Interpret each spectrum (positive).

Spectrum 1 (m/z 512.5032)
228.2296 / 78 | 256.2625 / 901 C16H34NO+ | 257.2701 / 147 | 274.2737 / 161 C16H36NO2+ | 275.2809 / 59 | 283.1260 / 86 | 283.2631 / 1000 C18H35O2+ | 284.2688 / 204 | 311.2892 / 55 | 512.5040 / 481 C32H66NO3+ (precursor)
What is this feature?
The ion is C32H66NO3+. Retention 556 s.

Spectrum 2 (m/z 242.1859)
112.0758 / 239 C6H10NO+ loss of C6H14N2O | 113.1063 / 454 C6H13N2+ loss of C6H11NO2 | 141.1016 / 730 C7H13N2O+ loss of C5H11NO | 152.1423 / 342 C10H18N+ loss of C2H6N2O2 | 170.1039 / 122 | 180.1404 / 153 | 197.1647 / 623 C11H21N2O+ loss of CH3NO | 225.1590 / 1000 C12H21N2O2+ loss of NH3 | 226.1638 / 130 | 242.1862 / 122 C12H24N3O2+ (precursor)
Best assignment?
Likely formula C12H23N3O2 ([M+H]+, ion C12H24N3O2+). Retention 148 s.
Structure candidates for C12H23N3O2 [M+H]+, most likely first: 3-(4-aminobutyl)-6-(2-methylpropyl)piperazine-2,5-dione, CC(C)CC1NC(=O)C(CCCCN)NC1=O (25%); 3-(4-aminobutyl)-6-[(2S)-butan-2-yl]piperazine-2,5-dione, CCC(C)C1NC(=O)C(CCCCN)NC1=O (in silico) (6%); other (69%)

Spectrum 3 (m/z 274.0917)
97.0276 / 324 C5H5O2+ loss of C6H11NO5 | 109.0273 / 130 C6H5O2+ loss of C5H11NO5 | 114.0538 / 308 C5H8NO2+ loss of C6H8O5 | 130.0499 / 614 C5H8NO3+ loss of C6H8O4 | 142.0494 / 250 C6H8NO3+ loss of C5H8O4 | 154.0499 / 247 C7H8NO3+ loss of C4H8O4 | 164.0702 / 490 C9H10NO2+ loss of C2H6O5 | 192.0647 / 1000 C10H10NO3+ loss of CH6O4 | 210.0758 / 134 C10H12NO4+ loss of CH2O2 + H2O | 238.0689 / 348 C11H12NO5+ loss of 2 H2O
Annotation?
Tentative composition C11H16NO7+. Retention 154 s.

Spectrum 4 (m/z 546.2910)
116.0697 / 235 C5H10NO2+ | 129.1016 / 269 C6H13N2O+ | 136.0753 / 301 C8H10NO+ | 187.1066 / 211 C8H15N2O3+ | 216.0976 / 736 C8H14N3O4+ | 229.1173 / 233 C10H17N2O4+ | 233.1272 / 1000 C13H17N2O2+ | 234.1289 / 203 | 244.1291 / 293 | 261.1220 / 525 C14H17N2O3+
What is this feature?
Likely formula C27H39N5O7 ([M+H]+, ion C27H40N5O7+). Retention 253 s.

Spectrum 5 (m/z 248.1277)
103.0529 / 344 C8H7+ loss of C6H11NO3 | 110.0603 / 324 C6H8NO+ loss of C8H10O2 | 124.0858 / 346 | 143.0845 / 217 C11H11+ loss of C3H7NO3 | 144.0814 / 124 | 160.1115 / 1000 C11H14N+ loss of C3H4O3 | 184.1107 / 394 C13H14N+ loss of CH2O2 + H2O | 202.1223 / 784 C13H16NO+ loss of CH2O2 | 203.1250 / 164 | 206.1169 / 264 C12H16NO2+ loss of C2H2O
Identity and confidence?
Likely formula C14H17NO3 ([M+H]+, ion C14H18NO3+). Retention 469 s.
Structure candidates for C14H17NO3 [M+H]+, most likely first: 2-(4-oxopent-2-en-2-ylamino)-3-phenylpropanoic acid, CC(=O)C=C(C)NC(Cc1ccccc1)C(=O)O (45%); other (55%)

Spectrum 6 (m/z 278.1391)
120.0810 / 1000 C8H10N+ loss of C7H10O4 | 121.0282 / 103 C7H5O2+ loss of C8H15NO2 | 121.0817 / 94 | 131.0480 / 75 C9H7O+ loss of C6H13NO3 | 149.0233 / 942 C8H5O3+ loss of C7H15NO | 166.0852 / 117 C9H12NO2+ loss of C6H8O2 | 189.0739 / 69 | 191.0802 / 88 | 233.1379 / 79 | 242.1276 / 70
What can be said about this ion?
Likely formula C15H19NO4 ([M+H]+, ion C15H20NO4+). Retention 524 s.
Structure candidates for C15H19NO4 [M+H]+, most likely first: 2-(5-oxohexanoylamino)-3-phenylpropanoic acid, CC(=O)CCCC(=O)NC(Cc1ccccc1)C(=O)O (13%); other (87%)

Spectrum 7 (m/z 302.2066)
116.0698 / 158 C5H10NO2+ loss of C9H18N2O2 | 120.0798 / 159 C8H10N+ loss of C6H18N2O4 | 132.1007 / 205 C6H14NO2+ loss of C8H14N2O2 | 136.0742 / 338 C8H10NO+ loss of C6H18N2O3 | 143.1169 / 1000 C7H15N2O+ loss of C7H13NO3 | 157.1328 / 146 C8H17N2O+ loss of C6H11NO3 | 169.1326 / 187 C9H17N2O+ loss of C5H11NO3 | 203.1377 / 100 C9H19N2O3+ loss of C5H9NO | 233.1274 / 177 | 261.1245 / 146
Best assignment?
Likely formula C14H27N3O4 ([M+H]+, ion C14H28N3O4+). Retention 242 s.

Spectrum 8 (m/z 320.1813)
120.0656 / 31 | 128.1064 / 104 C7H14NO+ loss of C6H12N2O5 | 130.0498 / 34 | 158.0914 / 66 C6H12N3O2+ loss of C7H14O4 | 173.1279 / 1000 C8H17N2O2+ loss of C5H9NO4 | 174.1307 / 125 | 185.1645 / 87 C10H21N2O+ loss of C3H5NO5 | 201.1213 / 37 | 215.1397 / 73
Identity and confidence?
Likely formula C13H25N3O6 ([M+H]+, ion C13H26N3O6+). Retention 131 s.

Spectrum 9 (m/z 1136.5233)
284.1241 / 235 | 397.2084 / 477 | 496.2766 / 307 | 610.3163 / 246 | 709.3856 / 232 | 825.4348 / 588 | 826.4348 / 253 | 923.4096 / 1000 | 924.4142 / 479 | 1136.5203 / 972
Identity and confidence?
Unassigned. Retention 397 s.

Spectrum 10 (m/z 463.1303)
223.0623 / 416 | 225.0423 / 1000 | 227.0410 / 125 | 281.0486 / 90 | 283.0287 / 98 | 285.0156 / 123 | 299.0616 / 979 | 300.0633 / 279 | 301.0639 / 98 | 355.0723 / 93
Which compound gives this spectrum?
The ion is C23H22F3N2O3S+. Retention 550 s.

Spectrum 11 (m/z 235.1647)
110.0704 / 410 | 118.0854 / 1000 C5H12NO2+ loss of C5H11NO2 | 119.0883 / 59 | 129.1015 / 153 C6H13N2O+ loss of C4H10O3 | 130.0491 / 52 | 138.1261 / 42 C9H16N+ loss of CH7NO4 | 162.1007 / 81 | 183.1494 / 47 | 207.1250 / 85 | 217.1073 / 62
Best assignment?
The ion is C10H23N2O4+. Retention 68 s.

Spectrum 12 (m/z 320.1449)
117.0542 / 65 C5H9O3+ | 130.0485 / 68 C5H8NO3+ loss of C7H14N2O4 | 143.1179 / 141 C7H15N2O+ loss of C5H7NO6 | 148.0587 / 75 | 158.0912 / 155 C6H12N3O2+ loss of C6H10O5 | 159.0769 / 76 | 180.0858 / 123 C6H14NO5+ loss of C6H8N2O2 | 274.1405 / 61 | 302.1343 / 86 C12H20N3O6+ loss of H2O | 320.1448 / 1000 C12H22N3O7+ (precursor)
Identity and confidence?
C12H22N3O7+ fits the precursor and fragments; [M+H]+ of C12H21N3O7. Structure not assigned. Retention 109 s.

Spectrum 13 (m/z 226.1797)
95.0845 / 568 C7H11+ loss of C6H13NO2 | 105.0696 / 448 C8H9+ loss of C5H15NO2 | 107.0852 / 936 C8H11+ loss of C5H13NO2 | 109.1011 / 253 C8H13+ loss of C5H11NO2 | 121.1015 / 244 C9H13+ loss of C4H11NO2 | 131.0851 / 1000 C10H11+ loss of C3H13NO2 | 145.1018 / 280 | 149.1321 / 242 C11H17+ loss of C2H7NO2 | 171.1136 / 199 | 173.1307 / 328
Identity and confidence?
The ion is C13H24NO2+. Retention 619 s.

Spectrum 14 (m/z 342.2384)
183.1482 / 105 C10H19N2O+ loss of C7H13NO3 | 211.1444 / 34 | 229.1540 / 1000 C11H21N2O3+ loss of C6H11NO | 230.1578 / 132
Annotation?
diprotin A, CCC(C)C(N)C(=O)N1CCCC1C(=O)NC(C(=O)O)C(C)CC or a close isomer (C17H31N3O4, [M+H]+). Retention 260 s.
Structure candidates for C17H31N3O4 [M+H]+, most likely first: diprotin A, CCC(C)C(N)C(=O)N1CCCC1C(=O)NC(C(=O)O)C(C)CC (40%); Ile-Pro-Leu, CCC(C)C(N)C(=O)N1CCCC1C(=O)NC(CC(C)C)C(=O)O (6%); Leu-Pro-Ile, CCC(C)C(NC(=O)C1CCCN1C(=O)C(N)CC(C)C)C(=O)O (5%); other (49%)

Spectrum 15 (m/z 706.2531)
141.0650 / 301 C6H9N2O2+ | 159.0750 / 426 C6H11N2O3+ | 187.0700 / 602 C7H11N2O4+ | 216.0974 / 348 | 244.0916 / 956 C9H14N3O5+ | 259.0924 / 527 | 301.1146 / 1000 | 373.1367 / 450 C19H21N2O6+ | 430.1574 / 838 | 559.1979 / 300
Which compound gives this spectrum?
Likely formula C26H39N7O16 ([M+H]+, ion C26H40N7O16+). Retention 200 s.

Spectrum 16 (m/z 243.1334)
120.0803 / 430 C8H10N+ loss of C3H9NO4 | 132.1012 / 342 C6H14NO2+ loss of C5H5NO2 | 133.1032 / 74 | 148.0770 / 64 | 152.1077 / 61 | 154.0733 / 1000 C7H10N2O2+• | 172.1125 / 257 | 197.1273 / 241 C10H17N2O2+ loss of CH2O2 | 198.1301 / 69 | 217.1333 / 182
Which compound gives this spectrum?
Likely formula C11H18N2O4 ([M+H]+, ion C11H19N2O4+). Retention 302 s.
Structure candidates for C11H18N2O4 [M+H]+, most likely first: CC(C)CC1NC(=O)C(CCC(=O)O)NC1=O (13%); CC(CC1NC(=O)C(C(C)C)NC1=O)C(=O)O (in silico) (5%); Pyroglutamylleucine, CC(C)CC(NC(=O)C1CCC(=O)N1)C(=O)O (4%); other (78%)

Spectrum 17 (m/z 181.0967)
95.0599 / 60 C5H7N2+ loss of C4H6O2 | 112.0843 / 37 | 121.0749 / 62 C7H9N2+ loss of C2H4O2 | 125.0711 / 528 C6H9N2O+ loss of C3H4O | 126.0724 / 52 | 133.0789 / 40 | 135.0919 / 71 C8H11N2+ loss of CH2O2 | 153.1013 / 125 C8H13N2O+ loss of CO | 163.0860 / 37 C9H11N2O+ loss of H2O | 181.0963 / 1000 C9H13N2O2+ (precursor)
Identity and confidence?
The ion is C9H13N2O2+. Retention 174 s.

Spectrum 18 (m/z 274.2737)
102.0903 / 35 | 106.0856 / 69 | 156.0824 / 23 | 184.0788 / 52 | 202.0845 / 47 | 212.2363 / 24 C14H30N+ loss of C2H6O2 | 230.2454 / 21 | 256.2618 / 207 C16H34NO+ loss of H2O | 257.2637 / 37 | 274.2732 / 1000 C16H36NO2+ (precursor)
Annotation?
The ion is C16H36NO2+. Retention 368 s.

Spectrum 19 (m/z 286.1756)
110.0701 / 344 C5H8N3+ loss of C8H16O4 | 116.0711 / 87 C5H10NO2+ loss of C8H14N2O2 | 127.0863 / 1000 C6H11N2O+ loss of C7H13NO3 | 129.1022 / 298 C6H13N2O+ loss of C7H11NO3 | 136.0748 / 81 C8H10NO+ loss of C5H14N2O3 | 155.0809 / 314 C7H11N2O2+ loss of C6H13NO2 | 183.1471 / 141 | 229.1536 / 985 C11H21N2O3+ loss of C2H3NO | 230.1570 / 82 | 269.1487 / 99 C13H21N2O4+ loss of NH3
Annotation?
Likely formula C13H23N3O4 ([M+H]+, ion C13H24N3O4+). Retention 214 s.
Structure candidates for C13H23N3O4 [M+H]+, most likely first: Gly-Pro-Ile, CCC(C)C(NC(=O)C1CCCN1C(=O)CN)C(=O)O (14%); Gly-Pro-Leu, CC(C)CC(NC(=O)C1CCCN1C(=O)CN)C(=O)O (8%); other (78%)

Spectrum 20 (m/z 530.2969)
120.0800 / 35 | 127.0856 / 168 C6H11N2O+ | 155.0807 / 303 C7H11N2O2+ | 183.1486 / 33 | 217.1330 / 33 | 229.1541 / 1000 C11H21N2O3+ | 230.1573 / 129 | 274.1542 / 32 | 284.1383 / 73 C16H18N3O2+ | 302.1502 / 49
Best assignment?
Likely formula C27H39N5O6 ([M+H]+, ion C27H40N5O6+). Class: Polypeptides. Retention 286 s.
Structure candidates for C27H39N5O6 [M+H]+, most likely first: CCC(C)C(NC(=O)C1CCCN1C(=O)C(Cc1ccccc1)NC(=O)C1CCCN1C(=O)CN)C(=O)O (49%); CC(C)CC(NC(=O)C1CCCN1C(=O)C(Cc1ccccc1)NC(=O)C1CCCN1C(=O)CN)C(=O)O (21%); other (30%)

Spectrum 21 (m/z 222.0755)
105.0663 / 91 | 106.0714 / 93 | 130.0642 / 430 C9H8N+ loss of C2H4O4 | 131.0731 / 228 C9H9N+• | 132.0802 / 187 C9H10N+ loss of C2H2O4 | 158.0582 / 189 | 176.0698 / 1000 C10H10NO2+ loss of CH2O2 | 177.0726 / 167 | 204.0645 / 170 C11H10NO3+ loss of H2O | 222.0752 / 710 C11H12NO4+ (precursor)
Best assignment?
Likely formula C11H11NO4 ([M+H]+, ion C11H12NO4+). Retention 425 s.

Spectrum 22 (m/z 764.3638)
196.0603 / 187 | 217.1331 / 439 C13H17N2O+ | 226.1547 / 159 C11H20N3O2+ | 244.1649 / 926 C11H22N3O3+ | 277.0850 / 497 | 488.2866 / 465 | 489.2894 / 147 | 700.3673 / 449 | 701.3672 / 186 | 764.3655 / 1000 C35H54N7O10S+ (precursor)
What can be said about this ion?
Likely formula C35H53N7O10S ([M+H]+, ion C35H54N7O10S+). Retention 227 s.
Structure candidates for C35H53N7O10S [M+H]+, most likely first: CS(=O)CCC(NC(=O)C(N)CCC(=O)O)C(=O)N1CCCC1C(=O)NC(Cc1ccccc1)C(=O)N1CCCC1C(=O)NC(CCCCN)C(=O)O (in silico) (23%); other (77%)

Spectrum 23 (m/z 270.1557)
110.0696 / 78 | 165.0648 / 97 C8H9N2O2+ loss of C3H11N3O | 165.1020 / 127 C9H13N2O+ loss of C2H7N3O2 | 166.0874 / 73 | 193.0966 / 1000 C10H13N2O2+ loss of CH7N3O | 194.0981 / 104 | 211.1074 / 211 C10H15N2O3+ loss of CH5N3 | 212.1088 / 47 | 235.1187 / 93 C11H15N4O2+ loss of H2O + NH3 | 252.1454 / 147 C11H18N5O2+ loss of H2O
What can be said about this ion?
Likely formula C11H19N5O3 ([M+H]+, ion C11H20N5O3+). Retention 94 s.

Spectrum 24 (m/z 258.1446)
110.0717 / 124 | 129.1011 / 1000 C6H13N2O+ loss of C5H7NO3 | 130.0850 / 903 C6H12NO2+ loss of C5H8N2O2 | 146.0921 / 172 C5H12N3O2+ loss of C6H8O2 | 147.1114 / 284 C6H15N2O2+ loss of C5H5NO2 | 157.0954 / 130 C7H13N2O2+ loss of C4H7NO2 | 195.1131 / 211 | 222.1249 / 167 | 241.1169 / 125 C11H17N2O4+ loss of NH3 | 258.1456 / 462 C11H20N3O4+ (precursor)
What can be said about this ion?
The ion is C11H20N3O4+. Retention 63 s.
Structure candidates for C11H19N3O4 [M+H]+, most likely first: PyroGlu-Lys, NCCCCC(NC(=O)C1CCC(=O)N1)C(=O)O (23%); other (77%)

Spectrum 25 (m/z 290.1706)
100.0765 / 341 | 110.0715 / 362 C5H8N3+ loss of C7H16O5 | 112.0757 / 332 C6H10NO+ loss of C6H14N2O4 | 129.1021 / 870 C6H13N2O+ loss of C6H11NO4 | 131.0825 / 312 | 132.1011 / 1000 C6H14NO2+ loss of C6H10N2O3 | 173.1296 / 849 | 215.1396 / 449 | 219.1327 / 575 C9H19N2O4+ loss of C3H5NO | 240.1344 / 755
Which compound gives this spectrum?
Likely formula C12H23N3O5 ([M+H]+, ion C12H24N3O5+). Retention 195 s.

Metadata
Source: Staphylococcus aureus
Acquired on: maXis
Preparation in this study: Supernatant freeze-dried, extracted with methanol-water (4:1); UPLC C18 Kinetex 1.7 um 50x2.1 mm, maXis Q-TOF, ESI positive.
Sample: material: culture supernatant; medium: BHI broth, anaerobic; extract: methanol-water (4:1); treatment: monoculture; time: day 11; strain: JE2
Project: C.acnes and S.aureus BHI coculture
Repository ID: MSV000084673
